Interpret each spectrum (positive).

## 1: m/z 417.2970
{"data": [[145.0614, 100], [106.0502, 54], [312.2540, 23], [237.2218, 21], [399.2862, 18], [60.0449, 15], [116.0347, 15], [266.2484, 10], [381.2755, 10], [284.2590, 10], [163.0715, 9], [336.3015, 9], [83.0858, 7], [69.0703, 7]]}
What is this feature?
Likely formula C21H40N2O6 ([M+H]+, ion C21H41N2O6+). Estimated probability 0.99. Eluted at 304 s.
Ranked candidates for C21H40N2O6 [M+H]+: 15% CCCCCCCCCCCCCC(O)CC(=O)NCC(=O)NC(CO)C(=O)O (in silico); 6% CC(C)CCCCCCCCCCC(O)CC(=O)NCC(=O)NC(CO)C(=O)O (in silico); 79% something else
Annotated peaks: 399.2862 C21H39N2O5+ loss of H2O; 381.2755 C21H37N2O4+ loss of 2 H2O; 312.2540 C18H34NO3+ loss of C3H7NO3; 284.2590 C17H34NO2+ loss of C4H7NO4; 266.2484 C17H32NO+ loss of C4H9NO5; 237.2218 C16H29O+ loss of C5H12N2O5; 163.0715 C5H11N2O4+; 145.0614 C5H9N2O3+; 116.0347 C4H6NO3+; 106.0502 C3H8NO3+; 83.0858 C6H11+; 69.0703 C5H9+; 60.0449 C2H6NO+

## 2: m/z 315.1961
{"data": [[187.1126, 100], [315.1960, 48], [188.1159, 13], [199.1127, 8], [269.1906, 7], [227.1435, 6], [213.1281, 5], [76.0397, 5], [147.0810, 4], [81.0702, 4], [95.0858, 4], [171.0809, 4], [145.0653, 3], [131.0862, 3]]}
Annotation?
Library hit: 1,4a-dimethyl-9-oxo-7-propan-2-yl-3,4,10,10a-tetrahydro-2H-phenanthrene-1-carboxylic acid; C20H26O3; [M+H]+; CC(C)c1ccc2c(c1)C(=O)CC1C(C)(C(=O)O)CCCC21C. Eluted at 305 s.
Annotated peaks: 315.1960 precursor; 269.1906 C19H25O+ loss of CH2O2; 227.1435 C16H19O+ loss of C4H8O2; 213.1281 C15H17O+ loss of C5H10O2; 199.1127 C14H15O+ loss of C6H12O2; 187.1126 C13H15O+ loss of C7H12O2; 171.0809 C12H11O+ loss of C8H16O2; 147.0810 C10H11O+ loss of C10H16O2; 145.0653 C10H9O+ loss of C10H18O2; 131.0862 C10H11+ loss of C10H16O3

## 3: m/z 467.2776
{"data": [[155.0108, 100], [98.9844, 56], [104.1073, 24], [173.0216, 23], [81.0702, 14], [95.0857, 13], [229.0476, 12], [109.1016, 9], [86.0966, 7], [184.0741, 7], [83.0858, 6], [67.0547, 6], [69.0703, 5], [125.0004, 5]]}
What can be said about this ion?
The ion is C22H44O8P+. Estimated probability 0.99. Eluted at 306 s.
Annotated peaks: 229.0476 C6H14O7P+; 173.0216 C3H10O6P+; 155.0108 C3H8O5P+; 125.0004 C2H6O4P+; 109.1016 C8H13+; 98.9844 H4O4P+; 95.0857 C7H11+; 83.0858 C6H11+; 81.0702 C6H9+; 69.0703 C5H9+; 67.0547 C5H7+

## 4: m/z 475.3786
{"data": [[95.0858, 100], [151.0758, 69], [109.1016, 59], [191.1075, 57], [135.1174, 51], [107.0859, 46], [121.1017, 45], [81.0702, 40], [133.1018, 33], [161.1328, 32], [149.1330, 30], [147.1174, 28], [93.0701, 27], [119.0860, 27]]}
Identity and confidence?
The ion is C30H51O4+. Estimated probability 1.00. Eluted at 306 s.
Annotated peaks: 191.1075 C12H15O2+; 161.1328 C12H17+; 151.0758 C9H11O2+; 149.1330 C11H17+; 147.1174 C11H15+; 135.1174 C10H15+; 133.1018 C10H13+; 121.1017 C9H13+; 119.0860 C9H11+; 109.1016 C8H13+; 107.0859 C8H11+; 95.0858 C7H11+; 93.0701 C7H9+; 81.0702 C6H9+

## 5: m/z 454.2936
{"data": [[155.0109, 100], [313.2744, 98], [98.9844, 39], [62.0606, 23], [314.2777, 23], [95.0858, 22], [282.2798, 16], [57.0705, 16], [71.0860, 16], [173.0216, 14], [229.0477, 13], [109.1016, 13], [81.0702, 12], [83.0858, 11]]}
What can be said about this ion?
Fragments are those of a lysophosphatidylethanolamine. Mass fits LPE 16:0, C21H44NO7P, as [M+H]+. Eluted at 307 s.
Annotated peaks: 313.2744 C19H37O3+ loss of C2H8NO4P; 282.2798 C18H36NO+ loss of C3H9O6P; 229.0477 C6H14O7P+; 173.0216 C3H10O6P+; 155.0109 C3H8O5P+; 109.1016 C8H13+; 98.9844 H4O4P+; 95.0858 C7H11+; 83.0858 C6H11+; 81.0702 C6H9+; 71.0860 C5H11+; 62.0606 C2H8NO+; 57.0705 C4H9+

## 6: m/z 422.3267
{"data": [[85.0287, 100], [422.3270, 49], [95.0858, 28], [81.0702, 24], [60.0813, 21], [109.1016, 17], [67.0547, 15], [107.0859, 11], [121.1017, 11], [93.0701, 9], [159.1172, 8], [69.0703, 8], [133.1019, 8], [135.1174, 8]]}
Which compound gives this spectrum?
The ion is C25H44NO4+. Estimated probability 1.00. Eluted at 307 s.
Annotated peaks: 422.3270 precursor; 159.1172 C12H15+; 135.1174 C10H15+; 133.1019 C10H13+; 121.1017 C9H13+; 109.1016 C8H13+; 107.0859 C8H11+; 95.0858 C7H11+; 93.0701 C7H9+; 85.0287 C4H5O2+; 81.0702 C6H9+; 69.0703 C5H9+; 67.0547 C5H7+; 60.0813 C3H10N+

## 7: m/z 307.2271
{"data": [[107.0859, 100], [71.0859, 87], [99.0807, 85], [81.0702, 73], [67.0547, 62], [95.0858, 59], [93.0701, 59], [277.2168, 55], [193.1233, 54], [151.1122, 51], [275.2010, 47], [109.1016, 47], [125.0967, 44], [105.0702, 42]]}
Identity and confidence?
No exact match. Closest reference: FA 18:3;O ([M+H]+ 295.2268), shifted by +12.0000 (+C). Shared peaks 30, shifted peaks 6. Formula C19H30O3, [M+H]+. The formula is firmer than the structure. Eluted at 308 s.
Annotated peaks: 277.2168 C18H29O2+ loss of CH2O; 151.1122 C10H15O+ loss of C9H16O2; 125.0967 C8H13O+ loss of C11H18O2; 109.1016 C8H13+ loss of C11H18O3; 107.0859 C8H11+; 105.0702 C8H9+; 99.0807 C6H11O+; 95.0858 C7H11+; 93.0701 C7H9+; 81.0702 C6H9+; 71.0859 C5H11+; 67.0547 C5H7+

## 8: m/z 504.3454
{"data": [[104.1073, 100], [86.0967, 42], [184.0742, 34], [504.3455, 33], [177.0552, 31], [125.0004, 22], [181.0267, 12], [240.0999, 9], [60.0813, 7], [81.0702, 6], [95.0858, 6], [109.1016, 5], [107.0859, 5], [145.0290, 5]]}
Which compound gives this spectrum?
The ion is C26H51NO6P+. Estimated probability 1.00. Eluted at 308 s.
Annotated peaks: 504.3455 precursor; 240.0999 C8H19NO5P+; 184.0742 C5H15NO4P+; 181.0267 C5H10O5P+; 177.0552 C10H9O3+; 145.0290 C9H5O2+; 125.0004 C2H6O4P+; 109.1016 C8H13+; 107.0859 C8H11+; 104.1073 C5H14NO+; 95.0858 C7H11+; 86.0967 C5H12N+; 81.0702 C6H9+; 60.0813 C3H10N+

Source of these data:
Organism: Mus musculus
Acquired on: Q-Exactive
Genotype: Apoe knockout
Material: feces
Data set: ApoEKO IHC mousegut
Repository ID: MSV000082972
